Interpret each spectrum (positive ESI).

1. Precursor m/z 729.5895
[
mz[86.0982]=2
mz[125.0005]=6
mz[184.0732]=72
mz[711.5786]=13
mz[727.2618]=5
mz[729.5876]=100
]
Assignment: [M+H]+ of SM 36:2;O2, C41H81N2O6P (rule-based lipid annotation). Only the total of carbons and double bonds is known. It comes off at 5.9 min.
Assigned peaks: 125.0005 C2H6O4P+ | 184.0732 C5H15NO4P+ | 711.5786 C41H80N2O5P+ | 729.5876 C41H82N2O6P+ (precursor)

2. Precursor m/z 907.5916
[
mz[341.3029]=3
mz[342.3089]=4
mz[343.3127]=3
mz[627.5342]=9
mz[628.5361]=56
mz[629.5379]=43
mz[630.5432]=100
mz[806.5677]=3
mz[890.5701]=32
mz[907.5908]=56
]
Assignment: No confident match or formula. It comes off at 5.9 min.

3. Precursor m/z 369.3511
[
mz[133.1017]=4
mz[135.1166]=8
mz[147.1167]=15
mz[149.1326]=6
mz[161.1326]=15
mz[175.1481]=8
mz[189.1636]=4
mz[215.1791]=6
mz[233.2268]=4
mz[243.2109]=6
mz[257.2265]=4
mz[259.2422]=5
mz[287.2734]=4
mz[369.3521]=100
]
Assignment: Composition C27H45+; not identified further. Class: Steroids and steroid derivatives. Estimated probability 1.00. It comes off at 5.9 min.
Assigned peaks: 133.1017 C10H13+ | 135.1166 C10H15+ | 147.1167 C11H15+ | 149.1326 C11H17+ | 161.1326 C12H17+ | 175.1481 C13H19+ | 189.1636 C14H21+ | 215.1791 C16H23+ | 233.2268 C17H29+ | 243.2109 C18H27+ | 257.2265 C19H29+ | 259.2422 C19H31+ | 287.2734 C21H35+ | 369.3521 C27H45+ (precursor)

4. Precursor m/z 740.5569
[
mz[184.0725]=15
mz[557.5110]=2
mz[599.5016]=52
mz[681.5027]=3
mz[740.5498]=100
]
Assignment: Unknown. It comes off at 6.0 min.

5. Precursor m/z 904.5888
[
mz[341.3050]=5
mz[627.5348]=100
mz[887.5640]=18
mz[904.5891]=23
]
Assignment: Ion C47H87NO13P+, likely [M+NH4]+ of C47H83O13P; structure open. Class: Glycerophospholipids. Estimated probability 0.99. It comes off at 6.0 min.
Assigned peaks: 341.3050 C21H41O3+ | 627.5348 C41H71O4+ | 887.5640 C47H84O13P+ | 904.5891 C47H87NO13P+ (precursor)

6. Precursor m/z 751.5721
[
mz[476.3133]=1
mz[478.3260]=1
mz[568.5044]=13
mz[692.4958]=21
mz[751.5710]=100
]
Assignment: Lipid SM 36:2;O2 (C41H81N2O6P, [M+Na]+); chains and positions are not fixed. Estimated probability 0.97. It comes off at 6.0 min.
Assigned peaks: 568.5044 C36H67NNaO2+ | 692.4958 C38H72NNaO6P+ | 751.5710 C41H81N2NaO6P+ (precursor)

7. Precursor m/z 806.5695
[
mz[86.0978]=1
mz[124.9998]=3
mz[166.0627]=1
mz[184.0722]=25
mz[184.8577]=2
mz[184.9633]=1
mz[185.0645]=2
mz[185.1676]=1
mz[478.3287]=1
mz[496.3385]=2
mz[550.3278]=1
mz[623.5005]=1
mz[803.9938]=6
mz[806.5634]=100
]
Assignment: [M+H]+ of PC 38:6, C46H80NO8P (rule-based lipid annotation). It comes off at 6.0 min.
Assigned peaks: 124.9998 C2H6O4P+ | 184.0722 C9H12O4+• | 496.3385 C24H51NO7P+ | 806.5634 C46H81NO8P+ (precursor)

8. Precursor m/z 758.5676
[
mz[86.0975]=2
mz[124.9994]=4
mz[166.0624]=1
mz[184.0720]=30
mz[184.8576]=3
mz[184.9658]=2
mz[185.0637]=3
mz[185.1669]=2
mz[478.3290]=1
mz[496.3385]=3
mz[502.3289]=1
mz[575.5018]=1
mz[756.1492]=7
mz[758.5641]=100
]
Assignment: PC 34:2, C42H80NO8P, [M+H]+; phosphatidylcholine by its class-specific fragments. It comes off at 6.2 min.
Assigned peaks: 124.9994 C2H6O4P+ | 496.3385 C24H51NO7P+ | 758.5641 C42H81NO8P+ (precursor)

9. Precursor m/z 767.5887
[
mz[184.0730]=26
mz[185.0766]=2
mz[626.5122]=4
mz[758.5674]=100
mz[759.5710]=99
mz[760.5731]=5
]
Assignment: No annotation. It comes off at 6.2 min.

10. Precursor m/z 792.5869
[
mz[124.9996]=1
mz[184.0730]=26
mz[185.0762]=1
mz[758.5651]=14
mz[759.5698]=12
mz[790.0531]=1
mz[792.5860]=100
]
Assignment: [M+H]+ of PC O-38:6, C46H82NO7P (rule-based lipid annotation). It comes off at 6.2 min.
Assigned peaks: 184.0730 C5H15NO4P+ | 758.5651 C46H79O6P+• | 792.5860 C46H83NO7P+ (precursor)

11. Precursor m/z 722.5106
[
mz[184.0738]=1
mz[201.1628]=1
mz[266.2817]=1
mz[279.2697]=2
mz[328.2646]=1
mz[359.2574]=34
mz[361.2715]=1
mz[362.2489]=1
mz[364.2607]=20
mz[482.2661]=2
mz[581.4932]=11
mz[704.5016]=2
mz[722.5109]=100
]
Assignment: Ion C41H73NO7P+, likely [M+H]+ of C41H72NO7P; structure open. Class: Glycerophospholipids. Estimated probability 1.00. It comes off at 6.3 min.
Assigned peaks: 279.2697 C19H35O+ | 359.2574 C23H35O3+ | 364.2607 C18H39NO4P+ | 482.2661 C25H41NO6P+ | 581.4932 C39H65O3+ | 704.5016 C41H71NO6P+ | 722.5109 C41H73NO7P+ (precursor)

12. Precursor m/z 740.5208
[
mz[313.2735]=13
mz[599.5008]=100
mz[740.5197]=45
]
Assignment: Composition C41H75NO8P+; not identified further. Estimated probability 1.00. It comes off at 6.3 min.
Assigned peaks: 313.2735 C19H37O3+ | 599.5008 C39H67O4+ | 740.5197 C41H75NO8P+ (precursor)

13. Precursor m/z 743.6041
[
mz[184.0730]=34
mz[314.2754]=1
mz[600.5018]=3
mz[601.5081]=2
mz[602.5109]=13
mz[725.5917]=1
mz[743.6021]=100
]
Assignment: Lipid: SM 37:2;O2 (C42H83N2O6P, [M+H]+). It comes off at 6.3 min.
Assigned peaks: 184.0730 C5H15NO4P+ | 743.6021 C42H84N2O6P+ (precursor)

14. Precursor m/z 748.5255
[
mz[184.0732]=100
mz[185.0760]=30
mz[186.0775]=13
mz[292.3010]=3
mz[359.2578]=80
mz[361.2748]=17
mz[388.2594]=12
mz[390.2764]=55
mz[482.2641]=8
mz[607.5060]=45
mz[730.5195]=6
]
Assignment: Composition C43H75NO7P+; not identified further. Class: Glycerophospholipids. Estimated probability 1.00. It comes off at 6.3 min.
Assigned peaks: 184.0732 C5H15NO4P+ | 359.2578 C23H35O3+ | 361.2748 C23H37O3+ | 388.2594 C20H39NO4P+ | 390.2764 C20H41NO4P+ | 482.2641 C25H41NO6P+ | 730.5195 C43H73NO6P+

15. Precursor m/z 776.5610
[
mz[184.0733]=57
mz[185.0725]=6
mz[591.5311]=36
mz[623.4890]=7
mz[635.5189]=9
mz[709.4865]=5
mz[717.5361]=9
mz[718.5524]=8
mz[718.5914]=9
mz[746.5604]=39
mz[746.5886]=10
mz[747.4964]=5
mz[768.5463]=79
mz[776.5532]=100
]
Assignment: The ion is best explained as C45H79NO7P+. It comes off at 6.3 min.
Assigned peaks: 184.0733 C5H15NO4P+ | 718.5524 C43H77NO5P+ | 776.5532 C45H79NO7P+ (precursor)

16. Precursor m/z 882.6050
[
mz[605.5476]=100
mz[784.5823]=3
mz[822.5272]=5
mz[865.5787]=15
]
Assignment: Fragments are those of a phosphatidylinositol. Mass fits PI 36:1, C45H85O13P, as [M+NH4]+. It comes off at 6.3 min.
Assigned peaks: 605.5476 C39H73O4+ | 865.5787 C45H86O13P+

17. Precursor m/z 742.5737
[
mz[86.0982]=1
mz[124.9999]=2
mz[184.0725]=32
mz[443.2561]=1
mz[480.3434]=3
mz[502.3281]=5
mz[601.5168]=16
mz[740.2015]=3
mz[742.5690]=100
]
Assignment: ether phosphatidylcholine; PC O-34:3; C42H80NO7P; [M+H]+. It comes off at 6.5 min.
Assigned peaks: 124.9999 C2H6O4P+ | 184.0725 C5H15NO4P+ | 480.3434 C24H51NO6P+ | 502.3281 C26H49NO6P+ | 601.5168 C39H69O4+ | 742.5690 C42H81NO7P+ (precursor)

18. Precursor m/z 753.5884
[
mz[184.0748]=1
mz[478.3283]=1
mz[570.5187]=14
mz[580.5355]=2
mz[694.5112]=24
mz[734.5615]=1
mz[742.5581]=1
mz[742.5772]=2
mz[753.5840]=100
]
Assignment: Lipid SM 36:1;O2 (C41H83N2O6P, [M+Na]+); chains and positions are not fixed. Estimated probability 0.95. It comes off at 6.5 min.
Assigned peaks: 694.5112 C38H74NNaO6P+ | 753.5840 C41H83N2NaO6P+ (precursor)

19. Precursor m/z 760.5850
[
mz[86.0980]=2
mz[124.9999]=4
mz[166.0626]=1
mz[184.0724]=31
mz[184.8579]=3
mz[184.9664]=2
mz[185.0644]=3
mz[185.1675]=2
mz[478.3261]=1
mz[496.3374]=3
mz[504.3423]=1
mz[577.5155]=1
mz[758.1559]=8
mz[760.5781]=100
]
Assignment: Fragments are those of a phosphatidylcholine. Mass fits PC 34:1, C42H82NO8P, as [M+H]+. Only the total of carbons and double bonds is known. It comes off at 6.6 min.
Assigned peaks: 124.9999 C2H6O4P+ | 184.0724 C5H15NO4P+ | 496.3374 C24H51NO7P+ | 760.5781 C42H83NO8P+ (precursor)

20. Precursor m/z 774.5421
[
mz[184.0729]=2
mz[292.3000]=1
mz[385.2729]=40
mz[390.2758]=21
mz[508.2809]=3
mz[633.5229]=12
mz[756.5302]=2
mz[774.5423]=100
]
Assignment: Ion C45H77NO7P+, likely [M+H]+ of C45H76NO7P; structure open. Class: Glycerophospholipids. Estimated probability 1.00. It comes off at 6.6 min.
Assigned peaks: 184.0729 C5H15NO4P+ | 390.2758 C20H41NO4P+ | 508.2809 C27H43NO6P+ | 756.5302 C45H75NO6P+ | 774.5423 C45H77NO7P+ (precursor)

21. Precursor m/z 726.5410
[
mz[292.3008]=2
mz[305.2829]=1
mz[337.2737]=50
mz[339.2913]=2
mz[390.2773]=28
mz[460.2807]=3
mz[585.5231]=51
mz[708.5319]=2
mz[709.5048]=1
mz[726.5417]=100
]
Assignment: Lipid PE O-36:4 (C41H76NO7P, [M+H]+); chains and positions are not fixed. Estimated probability 0.99. It comes off at 6.7 min.
Assigned peaks: 337.2737 C21H37O3+ | 460.2807 C23H43NO6P+ | 585.5231 C39H69O3+ | 726.5417 C41H77NO7P+ (precursor)

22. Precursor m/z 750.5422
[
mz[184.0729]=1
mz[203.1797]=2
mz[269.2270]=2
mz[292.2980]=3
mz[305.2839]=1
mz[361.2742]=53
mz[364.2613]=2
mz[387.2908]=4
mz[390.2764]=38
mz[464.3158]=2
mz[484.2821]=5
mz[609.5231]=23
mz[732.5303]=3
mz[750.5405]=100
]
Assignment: Ion C43H77NO7P+, likely [M+H]+ of C43H76NO7P; structure open. Class: Glycerophospholipids. Estimated probability 0.99. It comes off at 6.7 min.
Assigned peaks: 203.1797 C15H23+ | 361.2742 C23H37O3+ | 387.2908 C25H39O3+ | 390.2764 C20H41NO4P+ | 484.2821 C25H43NO6P+ | 732.5303 C43H75NO6P+ | 750.5405 C43H77NO7P+ (precursor)

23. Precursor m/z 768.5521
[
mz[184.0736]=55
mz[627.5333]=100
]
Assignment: Composition C43H79NO8P+; not identified further. Class: Glycerophospholipids. Estimated probability 0.98. It comes off at 6.8 min.
Assigned peaks: 184.0736 C5H15NO4P+ | 627.5333 C41H71O4+

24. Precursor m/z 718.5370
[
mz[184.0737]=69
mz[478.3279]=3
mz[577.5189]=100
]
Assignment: Composition C39H77NO8P+; not identified further. Estimated probability 0.99. It comes off at 6.8 min.
Assigned peaks: 184.0737 C5H15NO4P+ | 577.5189 C37H69O4+

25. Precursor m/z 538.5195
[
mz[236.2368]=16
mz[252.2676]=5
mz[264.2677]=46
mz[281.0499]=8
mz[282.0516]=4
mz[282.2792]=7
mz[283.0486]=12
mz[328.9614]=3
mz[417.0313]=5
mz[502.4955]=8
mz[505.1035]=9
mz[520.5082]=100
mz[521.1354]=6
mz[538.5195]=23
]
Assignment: [M+H]+ of Cer 34:1;O2, C34H67NO3 (rule-based lipid annotation). It comes off at 6.8 min.
Assigned peaks: 236.2368 C16H30N+ | 252.2676 C17H34N+ | 264.2677 C18H34N+ | 282.2792 C18H36NO+ | 520.5082 C34H66NO2+ | 538.5195 C34H68NO3+ (precursor)

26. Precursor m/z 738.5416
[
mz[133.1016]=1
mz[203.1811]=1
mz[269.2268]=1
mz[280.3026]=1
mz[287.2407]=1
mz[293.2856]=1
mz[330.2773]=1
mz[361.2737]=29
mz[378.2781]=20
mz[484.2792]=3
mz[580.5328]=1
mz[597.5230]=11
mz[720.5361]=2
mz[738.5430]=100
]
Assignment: Ion C42H77NO7P+, likely [M+H]+ of C42H76NO7P; structure open. Class: Glycerophospholipids. Estimated probability 0.99. It comes off at 6.9 min.
Assigned peaks: 293.2856 C20H37O+ | 361.2737 C23H37O3+ | 597.5230 C40H69O3+ | 720.5361 C42H75NO6P+ | 738.5430 C42H77NO7P+ (precursor)

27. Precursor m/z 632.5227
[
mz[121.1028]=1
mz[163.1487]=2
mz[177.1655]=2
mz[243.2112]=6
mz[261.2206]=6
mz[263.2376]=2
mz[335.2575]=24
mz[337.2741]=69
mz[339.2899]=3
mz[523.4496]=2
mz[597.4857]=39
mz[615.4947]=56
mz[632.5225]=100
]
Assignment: Fragments are those of a diacylglycerol. Mass fits DG 18:2_18:3, C39H66O5, as [M+NH4]+. Chain lengths come from the fragments; sn-positions and double-bond positions are open. It comes off at 6.9 min.
Assigned peaks: 243.2112 C18H27+ | 261.2206 C18H29O+ | 335.2575 C21H35O3+ | 337.2741 C21H37O3+ | 339.2899 C21H39O3+ | 597.4857 C39H65O4+ | 632.5225 C39H70NO5+ (precursor)

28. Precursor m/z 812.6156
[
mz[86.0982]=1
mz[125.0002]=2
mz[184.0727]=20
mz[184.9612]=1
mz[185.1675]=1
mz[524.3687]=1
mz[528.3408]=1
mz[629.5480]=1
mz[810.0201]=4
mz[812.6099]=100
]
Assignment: [M+H]+ of PC 38:3, C46H86NO8P (rule-based lipid annotation). It comes off at 7.0 min.
Assigned peaks: 125.0002 C2H6O4P+ | 184.0727 C5H15NO4P+ | 524.3687 C26H55NO7P+ | 812.6099 C46H87NO8P+ (precursor)

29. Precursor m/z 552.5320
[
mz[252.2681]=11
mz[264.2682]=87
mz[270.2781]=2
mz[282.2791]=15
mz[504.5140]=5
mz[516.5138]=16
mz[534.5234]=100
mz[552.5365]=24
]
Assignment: [M+H]+ of Cer 18:1;O2/17:0, C35H69NO3 (rule-based lipid annotation). Double-bond positions are not determined. It comes off at 7.0 min.
Assigned peaks: 252.2681 C17H34N+ | 264.2682 C18H34N+ | 282.2791 C18H36NO+ | 504.5140 C34H66NO+ | 516.5138 C35H66NO+ | 534.5234 C35H68NO2+ | 552.5365 C35H70NO3+ (precursor)

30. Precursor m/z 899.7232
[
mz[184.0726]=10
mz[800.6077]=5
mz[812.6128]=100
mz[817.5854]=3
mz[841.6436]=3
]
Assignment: No annotation. It comes off at 7.1 min.

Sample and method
Run type: pooled QC
Method: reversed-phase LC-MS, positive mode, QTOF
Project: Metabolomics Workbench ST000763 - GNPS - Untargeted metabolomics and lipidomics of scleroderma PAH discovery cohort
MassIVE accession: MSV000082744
